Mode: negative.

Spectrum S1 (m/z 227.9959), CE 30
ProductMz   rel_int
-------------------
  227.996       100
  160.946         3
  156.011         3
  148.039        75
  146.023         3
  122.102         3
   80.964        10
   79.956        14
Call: Ion C8H6NO5S-, likely [M-H]- of C8H7NO5S; structure open. Observed at 2.3 min.
Peak assignments: 227.996 C8H6NO5S- precursor | 148.039 C8H6NO2- | 80.964 HO3S-
Possible structures for C8H7NO5S [M-H]- (probability): 0.24 (2-oxo-1,3-dihydroindol-5-yl) hydrogen sulfate, O=C1Cc2cc(OS(=O)(=O)O)ccc2N1 | 0.06 (5-hydroxy-1H-indol-6-yl) hydrogen sulfate, O=S(=O)(O)Oc1cc2[nH]ccc2cc1O | 0.05 5,6-dihydroxyindole-1-sulfonic acid, O=S(=O)(O)n1ccc2cc(O)c(O)cc21 | 0.65 none of these

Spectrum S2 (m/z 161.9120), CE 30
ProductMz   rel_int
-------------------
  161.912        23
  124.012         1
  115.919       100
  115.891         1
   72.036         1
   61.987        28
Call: Not annotated. Observed at 2.2 min.

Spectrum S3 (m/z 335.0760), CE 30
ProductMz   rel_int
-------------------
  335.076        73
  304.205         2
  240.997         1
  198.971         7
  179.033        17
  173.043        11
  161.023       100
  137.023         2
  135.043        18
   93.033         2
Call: Ion C16H15O8-, likely [M-H]- of C16H16O8; structure open. Class: Cinnamic acids and derivatives. Observed at 2.2 min.
Peak assignments: 335.076 C16H15O8- precursor | 179.033 C9H7O4- | 173.043 C7H9O5- | 161.023 C9H5O3- | 135.043 C8H7O2-
Possible structures for C16H16O8 [M-H]- (probability): 0.10 3-Caffeoylquinic acid lactone, O=C(C=Cc1ccc(O)c(O)c1)OC1CC2(O)CC(OC2=O)C1O | 0.09 4-Caffeoyl-1,5-quinide, O=C(C=Cc1ccc(O)c(O)c1)OC1C(O)CC2(O)CC1OC2=O | 0.04 4-o-caffeoylshikimic acid, O=C(C=Cc1ccc(O)c(O)c1)OC1C(O)C=C(C(=O)O)CC1O | 0.04 Dactylifric acid, O=C(C=Cc1ccc(O)c(O)c1)OC1C=C(C(=O)O)CC(O)C1O | 0.03 O=C(C=Cc1ccc(O)c(O)c1)OC1CC2(O)CC(O)C1OC2=O | 0.70 none of these

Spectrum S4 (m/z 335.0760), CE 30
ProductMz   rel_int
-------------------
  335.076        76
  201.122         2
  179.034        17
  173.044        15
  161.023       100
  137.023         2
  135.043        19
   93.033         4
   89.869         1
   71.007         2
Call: Ion C16H15O8-, likely [M-H]- of C16H16O8; structure open. Class: Cinnamic acids and derivatives. Observed at 2.3 min.
Peak assignments: 335.076 C16H15O8- precursor | 179.034 C9H7O4- | 173.044 C7H9O5- | 161.023 C9H5O3- | 135.043 C8H7O2-
Possible structures for C16H16O8 [M-H]- (probability): 0.10 3-Caffeoylquinic acid lactone, O=C(C=Cc1ccc(O)c(O)c1)OC1CC2(O)CC(OC2=O)C1O | 0.09 4-Caffeoyl-1,5-quinide, O=C(C=Cc1ccc(O)c(O)c1)OC1C(O)CC2(O)CC1OC2=O | 0.04 4-o-caffeoylshikimic acid, O=C(C=Cc1ccc(O)c(O)c1)OC1C(O)C=C(C(=O)O)CC1O | 0.04 Dactylifric acid, O=C(C=Cc1ccc(O)c(O)c1)OC1C=C(C(=O)O)CC(O)C1O | 0.03 O=C(C=Cc1ccc(O)c(O)c1)OC1CC2(O)CC(O)C1OC2=O | 0.70 none of these

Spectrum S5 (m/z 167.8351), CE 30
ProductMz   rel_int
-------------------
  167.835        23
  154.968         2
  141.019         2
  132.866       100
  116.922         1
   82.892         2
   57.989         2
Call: Unassigned. Observed at 2.2 min.

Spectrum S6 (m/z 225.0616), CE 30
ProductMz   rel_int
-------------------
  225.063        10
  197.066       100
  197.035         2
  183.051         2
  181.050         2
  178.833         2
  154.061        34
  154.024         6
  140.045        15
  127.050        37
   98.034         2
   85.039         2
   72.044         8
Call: Ion formula C8H9N4O4-; adduct and structure open. Class: Organonitrogen compounds. Observed at 2.3 min.
Peak assignments: 225.063 C8H9N4O4- precursor | 197.066 C7H9N4O3- | 154.061 C6H8N3O2- | 154.024 C5H4N3O3- | 140.045 C5H6N3O2- | 127.050 C5H7N2O2- | 72.044 C3H6NO-

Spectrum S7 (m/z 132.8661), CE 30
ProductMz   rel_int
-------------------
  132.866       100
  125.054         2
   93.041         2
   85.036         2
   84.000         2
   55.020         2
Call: Not annotated. Observed at 2.1 min.

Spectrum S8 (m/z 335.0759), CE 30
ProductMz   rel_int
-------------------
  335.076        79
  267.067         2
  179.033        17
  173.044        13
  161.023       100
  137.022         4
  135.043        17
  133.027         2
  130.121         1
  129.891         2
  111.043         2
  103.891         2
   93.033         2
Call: Ion C16H15O8-, likely [M-H]- of C16H16O8; structure open. Class: Cinnamic acids and derivatives. Observed at 2.2 min.
Peak assignments: 335.076 C16H15O8- precursor | 179.033 C9H7O4- | 173.044 C7H9O5- | 161.023 C9H5O3- | 135.043 C8H7O2-
Possible structures for C16H16O8 [M-H]- (probability): 0.10 3-Caffeoylquinic acid lactone, O=C(C=Cc1ccc(O)c(O)c1)OC1CC2(O)CC(OC2=O)C1O | 0.09 4-Caffeoyl-1,5-quinide, O=C(C=Cc1ccc(O)c(O)c1)OC1C(O)CC2(O)CC1OC2=O | 0.04 4-o-caffeoylshikimic acid, O=C(C=Cc1ccc(O)c(O)c1)OC1C(O)C=C(C(=O)O)CC1O | 0.04 Dactylifric acid, O=C(C=Cc1ccc(O)c(O)c1)OC1C=C(C(=O)O)CC(O)C1O | 0.03 O=C(C=Cc1ccc(O)c(O)c1)OC1CC2(O)CC(O)C1OC2=O | 0.70 none of these

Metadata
Instrument: Thermo Q Exactive Plus Orbitrap
Preparation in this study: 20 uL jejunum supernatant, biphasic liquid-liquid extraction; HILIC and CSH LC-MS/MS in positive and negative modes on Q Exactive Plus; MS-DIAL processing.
Run type: pooled QC
Method: HILIC, negative mode
Run details: material: Jejunum
Data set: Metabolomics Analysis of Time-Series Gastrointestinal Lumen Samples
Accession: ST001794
